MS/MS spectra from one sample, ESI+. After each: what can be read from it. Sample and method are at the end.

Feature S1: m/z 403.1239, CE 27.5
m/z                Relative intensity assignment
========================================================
85.029             22
95.050             27
135.044            999                C8H7O2+
136.048            32
207.065            30
227.091            21
-> C17H23O11+ fits the precursor and fragments; [M+H]+ of C17H22O11. Structure not assigned.

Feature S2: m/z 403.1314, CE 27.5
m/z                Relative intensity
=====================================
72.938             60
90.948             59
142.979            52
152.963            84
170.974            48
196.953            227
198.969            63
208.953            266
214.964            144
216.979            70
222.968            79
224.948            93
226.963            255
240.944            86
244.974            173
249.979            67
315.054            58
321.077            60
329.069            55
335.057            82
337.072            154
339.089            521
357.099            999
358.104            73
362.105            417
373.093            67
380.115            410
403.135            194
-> Unknown.

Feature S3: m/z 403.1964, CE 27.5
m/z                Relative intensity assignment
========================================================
81.034             286                C5H5O+
85.029             201                C4H5O2+
91.055             108                C7H7+
97.029             104                C5H5O2+
105.070            125                C8H9+
107.086            97                 C8H11+
121.065            96                 C8H9O+
127.039            177                C6H7O3+
133.101            418                C10H13+
135.080            168                C9H11O+
137.096            255                C9H13O+
139.039            378                C7H7O3+
151.075            900                C9H11O2+
153.091            91                 C9H13O2+
165.091            556                C10H13O2+
177.092            211                C11H13O2+
189.091            218                C12H13O2+
191.143            180                C13H19O+
205.122            999                C13H17O2+
206.126            101
217.122            184                C14H17O2+
219.138            181                C14H19O2+
223.133            562                C13H19O3+
233.117            323
235.133            318                C14H19O3+
241.143            214                C13H21O4+
247.133            90
251.128            145                C14H19O4+
-> Likely formula C19H30O9 ([M+H]+, ion C19H31O9+). Estimated probability 0.92.

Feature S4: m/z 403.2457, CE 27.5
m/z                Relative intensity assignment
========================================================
145.026            26
328.201            26
343.224            999                C20H32NaO3+
344.228            80
357.204            86                 C20H30NaO4+
372.226            22
373.089            29
373.235            134                C21H34NaO4+
403.246            445                C22H36NaO5+ precursor
-> Likely formula C22H36O5 ([M+Na]+, ion C22H36NaO5+). Estimated probability 0.94.
Ranked candidates for C22H36O5 [M+Na]+: CC(=O)OC(CC=C(C)C)C(C)CCCC1(C)OCC(=CCO)CCC1=O: 0.05; CC(=O)OC(CC=C(C)C)C(C)=CCCC1(C)OC1CCC(=CCO)CO: 0.04; CC(=O)OCC=C1CCC(O)C(C)(CCCC(C)C(=O)CC=C(C)C)OC1: 0.03; none of these: 0.88

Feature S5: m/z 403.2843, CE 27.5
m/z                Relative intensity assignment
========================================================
55.055             48                 C4H7+
57.071             30
67.055             35
69.071             66                 C5H9+
81.071             50                 C6H9+
83.086             44                 C6H11+
95.086             34
97.102             39
123.044            999                C7H7O2+
124.048            23
137.060            25
149.060            93                 C9H9O2+
161.060            142                C10H9O2+
163.075            31
165.055            120                C9H9O3+
175.075            61                 C11H11O2+
179.070            36
189.091            140                C12H13O2+
191.107            62                 C12H15O2+
203.106            96                 C13H15O2+
217.122            41                 C14H17O2+
343.263            252                C23H35O2+
344.266            20
361.274            77                 C23H37O3+
-> Composition C25H39O4+; not identified further. Estimated probability 0.97.

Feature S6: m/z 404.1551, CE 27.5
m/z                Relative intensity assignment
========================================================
133.065            21
147.044            73                 C9H7O2+
163.039            999                C9H7O3+
164.042            42
165.055            63                 C9H9O3+
207.065            440                C11H11O4+
225.076            231                C11H13O5+
-> Likely formula C17H22O10 ([M+NH4]+, ion C17H26NO10+). Estimated probability 0.98.
Ranked candidates for C17H22O10 [M+NH4]+: O=C1CCC(Cc2cc(O)c(O)cc2OC2OC(CO)C(O)C(O)C2O)O1 (in silico): 0.07; O=C1CCC(Cc2cc(O)c(OC3OC(CO)C(O)C(O)C3O)c(O)c2)O1 (in silico): 0.04; none of these: 0.89

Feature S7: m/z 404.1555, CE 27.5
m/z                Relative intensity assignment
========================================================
55.019             89                 C3H3O+
57.034             64                 C3H5O+
61.029             69                 C2H5O2+
69.034             344                C4H5O+
73.029             76                 C3H5O2+
81.034             245                C5H5O+
85.029             999                C4H5O2+
87.008             465                C3H3O3+
95.086             68                 C7H11+
97.029             363                C5H5O2+
99.045             155                C5H7O2+
105.019            621                C3H5O4+
109.029            302                C6H5O2+
119.085            68                 C9H11+
121.065            336                C8H9O+
127.039            578                C6H7O3+
145.050            225                C6H9O4+
145.064            96                 C10H9O+
159.029            107                C6H7O5+
163.076            174                C10H11O2+
182.081            64                 C9H12NO3+
187.075            175                C12H11O2+
189.040            81                 C7H9O6+
189.128            67                 C13H17O+
205.086            99                 C12H13O3+
207.137            75                 C13H19O2+
229.086            220                C14H13O3+
231.050            138                C9H11O7+
-> Likely formula C17H22O10 ([M+NH4]+, ion C17H26NO10+). Estimated probability 0.97.
Ranked candidates for C17H22O10 [M+NH4]+: O=C(O)CC(=O)OCC1OC(OCCc2ccc(O)cc2)C(O)C(O)C1O: 0.15; O=C(O)CC(=O)OCC1OC(Oc2ccc(CCO)cc2)C(O)C(O)C1O (in silico): 0.05; none of these: 0.80

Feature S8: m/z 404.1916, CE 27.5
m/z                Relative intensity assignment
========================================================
57.034             33
85.029             37
119.086            29
129.070            28
137.060            287                C8H9O2+
137.096            28
151.039            51                 C8H7O3+
151.075            181                C9H11O2+
161.097            31
161.133            25
163.076            49                 C10H11O2+
165.055            34
165.091            85                 C10H13O2+
167.070            63                 C9H11O3+
174.068            78
175.075            20
177.091            22
178.063            36
179.107            76                 C11H15O2+
189.091            193                C12H13O2+
207.102            999                C12H15O3+
207.137            30
208.105            47
225.112            459                C12H17O4+
226.115            23
-> Likely formula C18H26O9 ([M+NH4]+, ion C18H30NO9+). Estimated probability 0.96.

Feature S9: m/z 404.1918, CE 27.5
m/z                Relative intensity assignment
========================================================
55.055             29
85.029             50                 C4H5O2+
135.080            27
137.060            268                C8H9O2+
151.076            20
161.096            25
163.075            648                C10H11O2+
164.079            26
179.107            146                C11H15O2+
189.091            81                 C12H13O2+
207.102            999                C12H15O3+
208.104            43
225.112            826                C12H17O4+
226.116            41
291.122            22
-> Likely formula C18H26O9 ([M+NH4]+, ion C18H30NO9+). Estimated probability 0.97.

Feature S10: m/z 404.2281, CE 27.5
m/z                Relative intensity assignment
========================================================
55.055             70                 C4H7+
69.071             65                 C5H9+
81.071             228                C6H9+
85.029             86                 C4H5O2+
91.055             65                 C7H7+
93.070             149                C7H9+
95.086             269                C7H11+
100.113            77
101.024            59                 C4H5O3+
105.070            241                C8H9+
107.086            127                C8H11+
119.086            292                C9H11+
121.102            71                 C9H13+
123.117            418                C9H15+
133.101            120                C10H13+
135.117            218                C10H15+
145.101            80                 C11H13+
147.117            715                C11H15+
149.133            55                 C11H17+
151.076            64                 C9H11O2+
159.117            102                C12H15+
161.133            103                C12H17+
165.128            145                C11H17O+
177.127            146                C12H17O+
189.127            162                C13H17O+
195.138            999                C12H19O2+
207.138            709                C13H19O2+
225.149            353                C13H21O3+
-> Likely formula C19H30O8 ([M+NH4]+, ion C19H34NO8+). Estimated probability 0.96.

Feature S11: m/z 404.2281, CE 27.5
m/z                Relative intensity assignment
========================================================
69.034             23
85.029             78                 C4H5O2+
91.055             20
97.029             21
151.075            999                C9H11O2+
152.079            42
175.075            32
207.138            553                C13H19O2+
208.141            34
217.086            20
224.164            26
225.149            127                C13H21O3+
231.138            24
273.148            25
301.144            21
333.168            21
404.230            24                 C19H34NO8+ precursor
-> Likely formula C19H30O8 ([M+NH4]+, ion C19H34NO8+). Estimated probability 0.99.

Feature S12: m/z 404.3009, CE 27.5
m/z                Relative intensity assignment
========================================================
55.019             286                C3H3O+
55.055             272                C4H7+
67.055             400                C5H7+
69.071             131                C5H9+
71.086             210                C5H11+
79.055             222                C6H7+
81.071             490                C6H9+
83.050             141                C5H7O+
83.086             196                C6H11+
85.102             154                C6H13+
91.055             350                C7H7+
93.071             270                C7H9+
95.086             314                C7H11+
105.070            219                C8H9+
107.086            199                C8H11+
109.102            152                C8H13+
111.081            285                C7H11O+
113.096            135                C7H13O+
121.101            168                C9H13+
133.101            231                C10H13+
147.117            224                C11H15+
151.112            134                C10H15O+
165.128            269                C11H17O+
277.216            999                C18H29O2+
295.227            179                C18H31O3+
351.253            997                C21H35O4+
352.257            173
369.264            747                C21H37O5+
-> Likely formula C21H38O6 ([M+NH4]+, ion C21H42NO6+). Estimated probability 0.95.

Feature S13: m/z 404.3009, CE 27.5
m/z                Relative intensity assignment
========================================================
55.019             299                C3H3O+
55.055             223                C4H7+
67.055             460                C5H7+
69.071             159                C5H9+
71.086             234                C5H11+
79.055             187                C6H7+
81.071             628                C6H9+
83.086             214                C6H11+
91.055             258                C7H7+
93.071             363                C7H9+
95.086             395                C7H11+
98.976             190
105.070            202                C8H9+
109.102            157                C8H13+
111.081            330                C7H11O+
113.096            138                C7H13O+
119.086            252                C9H11+
147.116            174                C11H15+
161.133            158                C12H17+
165.128            153                C11H17O+
253.038            175
269.176            145
277.216            619                C18H29O2+
329.079            308
344.103            195
351.253            589                C21H35O4+
369.264            999                C21H37O5+
372.099            655
-> Likely formula C21H38O6 ([M+NH4]+, ion C21H42NO6+). Estimated probability 0.92.

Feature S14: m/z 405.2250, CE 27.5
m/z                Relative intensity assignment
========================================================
57.071             10
67.055             10
93.070             27                 C7H9+
95.086             16
104.992            21
111.081            16
139.076            23                 C8H11O2+
151.032            11
182.100            9
211.095            11
307.151            27                 C15H24NaO5+
323.382            10
387.214            422                C21H32NaO5+
388.218            38
405.225            999                C21H34NaO6+ precursor
-> Likely formula C21H34O6 ([M+Na]+, ion C21H34NaO6+). Estimated probability 0.94.

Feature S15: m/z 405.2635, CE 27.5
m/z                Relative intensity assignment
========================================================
69.071             44                 C5H9+
79.055             28
95.086             26
107.050            61                 C7H7O+
123.044            52                 C7H7O2+
125.060            113                C7H9O2+
137.060            35
141.055            33
145.064            28
147.044            56                 C9H7O2+
149.060            93                 C9H9O2+
153.055            999                C8H9O3+
154.058            31
161.060            36
163.076            146                C10H11O2+
177.091            130                C11H13O2+
179.070            158                C10H11O3+
193.086            133                C11H13O3+
195.065            274                C10H11O4+
221.080            32
289.215            37
303.232            192                C20H31O2+
306.219            30
319.226            90                 C20H31O3+
321.242            383                C20H33O3+
345.243            29
363.253            319                C22H35O4+
405.263            30                 C24H37O5+ precursor
-> Likely formula C24H36O5 ([M+H]+, ion C24H37O5+). Estimated probability 0.82.
Ranked candidates: CCCCC=CCCCCCCCc1cc(OC(C)=O)cc(OC)c1OC(C)=O as [M+H]+ (in silico): 0.12; CCCCCCCCCCCC(Cc1cc(O)cc(OC)c1OC(C)=O)OC(C)=O as [M+H-H2O]+: 0.04; none of these: 0.84

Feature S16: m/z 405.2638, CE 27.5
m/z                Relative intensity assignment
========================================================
55.055             54                 C4H7+
67.055             121                C5H7+
69.071             48                 C5H9+
79.055             67                 C6H7+
81.071             118                C6H9+
83.086             51                 C6H11+
95.086             121                C7H11+
109.101            59                 C8H13+
137.060            108                C8H9O2+
151.075            51                 C9H11O2+
154.062            85
165.091            64                 C10H13O2+
167.034            100                C8H7O4+
167.071            168                C9H11O3+
169.086            86                 C9H13O3+
181.086            100                C10H13O3+
182.057            129                C9H10O4+•
191.071            45                 C11H11O3+
197.081            999                C10H13O4+
205.086            48                 C12H13O3+
219.102            46                 C13H15O3+
239.091            84                 C12H15O5+
247.133            71                 C15H19O3+
249.149            97                 C15H21O3+
263.165            64                 C16H23O3+
331.227            178                C21H31O3+
345.243            244                C22H33O3+
363.251            47
-> Composition C24H37O5+; not identified further. Estimated probability 0.97.

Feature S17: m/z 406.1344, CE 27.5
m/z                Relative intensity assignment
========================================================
53.040             66                 C4H5+
55.019             73                 C3H3O+
57.034             51                 C3H5O+
61.029             52                 C2H5O2+
69.034             250                C4H5O+
73.029             75                 C3H5O2+
81.034             292                C5H5O+
85.029             999                C4H5O2+
87.008             329                C3H3O3+
97.029             305                C5H5O2+
99.044             159                C5H7O2+
103.039            83                 C4H7O3+
105.019            340                C3H5O4+
108.045            56
109.029            905                C6H5O2+
127.039            662                C6H7O3+
129.018            62                 C5H5O4+
133.028            56                 C8H5O2+
141.055            454                C7H9O3+
145.049            445                C6H9O4+
147.029            50                 C5H7O5+
159.029            184                C6H7O5+
165.055            196                C9H9O3+
189.040            152                C7H9O6+
207.065            188                C11H11O4+
231.046            127
231.066            91
249.076            174                C13H13O5+
-> Likely formula C16H20O11 ([M+NH4]+, ion C16H24NO11+). Likely class: Organooxygen compounds. Estimated probability 0.98.
Ranked candidates for C16H20O11 [M+NH4]+: COc1cc(OC2OC(COC(=O)CC(=O)O)C(O)C(O)C2O)ccc1O (in silico): 0.13; none of these: 0.87

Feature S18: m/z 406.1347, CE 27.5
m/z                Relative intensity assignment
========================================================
53.039             83                 C4H5+
55.019             94                 C3H3O+
57.034             68                 C3H5O+
61.029             69                 C2H5O2+
69.034             298                C4H5O+
73.029             83                 C3H5O2+
81.034             313                C5H5O+
85.029             999                C4H5O2+
87.008             379                C3H3O3+
97.029             363                C5H5O2+
99.045             151                C5H7O2+
103.039            68                 C4H7O3+
105.019            377                C3H5O4+
109.029            997                C6H5O2+
127.039            682                C6H7O3+
129.018            68                 C5H5O4+
130.087            87
141.055            497                C7H9O3+
145.050            427                C6H9O4+
146.081            60
159.029            177                C6H7O5+
165.055            200                C9H9O3+
189.039            154                C7H9O6+
207.065            174                C11H11O4+
231.047            132
231.067            66
249.078            175
277.077            103                C7H17O11+
-> Likely formula C16H20O11 ([M+NH4]+, ion C16H24NO11+). Likely class: Organooxygen compounds. Estimated probability 0.97.
Ranked candidates for C16H20O11 [M+NH4]+: COc1cc(OC2OC(COC(=O)CC(=O)O)C(O)C(O)C2O)ccc1O (in silico): 0.13; none of these: 0.87

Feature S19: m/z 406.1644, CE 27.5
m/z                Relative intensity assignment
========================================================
56.050             68                 C3H6N+
57.034             71                 C3H5O+
58.996             120                C2H3S+
76.022             259                C2H6NS+
81.071             223                C6H9+
84.045             337                C4H6NO+
86.006             60                 C3H4NS+
86.991             67                 C3H3OS+
87.027             68                 C4H7S+
98.097             132                C6H12N+
99.081             54                 C6H11O+
102.055            65                 C4H8NO2+
113.042            66                 C6H9S+
116.017            266                C4H6NOS+
130.050            98                 C5H8NO3+
130.068            56                 C6H12NS+
144.011            113                C5H6NO2S+
156.084            201                C8H14NS+
156.102            139                C8H14NO2+
157.068            81                 C8H13OS+
162.022            264                C5H8NO3S+
174.095            117                C8H16NOS+
179.048            98
209.117            108                C12H17O3+
259.111            999                C11H19N2O3S+
260.117            54
331.132            65                 C14H23N2O5S+
406.165            55                 C16H28N3O7S+ precursor
-> Likely formula C16H27N3O7S ([M+H]+, ion C16H28N3O7S+). Likely class: Carboxylic acids and derivatives. Estimated probability 0.93.
Ranked candidates for C16H27N3O7S [M+H]+: CCCC(CC=O)SCC(NC(=O)CCC(N)C(=O)O)C(=O)NCC(=O)O: 0.30; none of these: 0.70

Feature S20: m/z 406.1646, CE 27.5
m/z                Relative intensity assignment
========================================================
56.050             68                 C3H6N+
57.034             46                 C3H5O+
58.996             98                 C2H3S+
76.022             215                C2H6NS+
81.071             186                C6H9+
84.045             246                C4H6NO+
86.006             50                 C3H4NS+
86.991             66                 C3H3OS+
87.027             58                 C4H7S+
98.097             114                C6H12N+
99.081             46                 C6H11O+
113.042            60                 C6H9S+
116.017            229                C4H6NOS+
130.050            74                 C5H8NO3+
130.069            48                 C6H12NS+
144.011            79                 C5H6NO2S+
156.084            180                C8H14NS+
156.102            105                C8H14NO2+
157.068            80                 C8H13OS+
162.022            205                C5H8NO3S+
167.070            194                C9H11O3+
174.095            132                C8H16NOS+
179.049            85
227.091            74                 C11H15O5+
259.111            999                C11H19N2O3S+
313.120            46
331.133            54                 C14H23N2O5S+
406.163            55                 C16H28N3O7S+ precursor
-> Likely formula C16H27N3O7S ([M+H]+, ion C16H28N3O7S+). Likely class: Carboxylic acids and derivatives. Estimated probability 0.93.
Ranked candidates for C16H27N3O7S [M+H]+: CCCC(CC=O)SCC(NC(=O)CCC(N)C(=O)O)C(=O)NCC(=O)O: 0.30; none of these: 0.70

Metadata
Species named by the depositors: Ardisia japonica
Instrument: Q Exactive
Dataset: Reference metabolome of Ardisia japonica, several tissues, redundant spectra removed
